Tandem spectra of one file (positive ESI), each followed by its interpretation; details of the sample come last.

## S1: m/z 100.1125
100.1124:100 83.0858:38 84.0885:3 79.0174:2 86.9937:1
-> Composition C6H14N+; not identified further. Confidence 1.00. RT = 16 s.
Peak assignments: 83.0858: C6H11+ (NH3 lost); 100.1124: precursor

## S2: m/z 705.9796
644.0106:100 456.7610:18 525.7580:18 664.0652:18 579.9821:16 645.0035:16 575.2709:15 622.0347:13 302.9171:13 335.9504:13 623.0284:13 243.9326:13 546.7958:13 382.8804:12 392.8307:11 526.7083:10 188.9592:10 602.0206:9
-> Level 4: C19H22FNO20S2 | [M+K]+. RT = 64 s.
Peak assignments: 392.8307: H2KO18S2+; 602.0206: C17H22FKNO17S+; 622.0347: C18H21FNO20S+ (CHKS lost); 623.0284: C18H22FNO18S2+•; 644.0106: C19H22FKO19S+•; 645.0035: C18H21FKNO19S+•

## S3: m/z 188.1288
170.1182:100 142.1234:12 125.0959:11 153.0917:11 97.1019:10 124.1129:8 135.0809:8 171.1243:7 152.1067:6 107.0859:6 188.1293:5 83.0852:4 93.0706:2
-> Ion C9H18NO3+, likely [M+H]+ of C9H17NO3; structure open. Likely class: Fatty Acyls. Confidence 0.97. RT = 182 s.
Peak assignments: 97.1019: C7H13+ (C2H5NO3 lost); 107.0859: C8H11+ (CH7NO3 lost); 124.1129: C8H14N+ (CH2O2 + H2O lost); 125.0959: C8H13O+ (CH5NO2 lost); 135.0809: C9H11O+ (2 H2O + NH3 lost); 142.1234: C8H16NO+ (CH2O2 lost); 152.1067: C9H14NO+ (2 H2O lost); 153.0917: C9H13O2+ (H2O + NH3 lost); 170.1182: C9H16NO2+ (H2O lost); 188.1293: precursor
Structure candidates for C9H17NO3 [M+H]+, most likely first: 32% 9-amino-9-oxononanoic acid, NC(=O)CCCCCCCC(=O)O; 7% 8-amino-7-oxononanoic acid, CC(N)C(=O)CCCCCC(=O)O; 5% 8-amino-2-methyl-8-oxooctanoic acid, CC(CCCCCC(N)=O)C(=O)O; 56% other

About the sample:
Acquired on: maXis 4G
Sample metadata: run type: blank
Dataset: Nobel twin study blood plasma
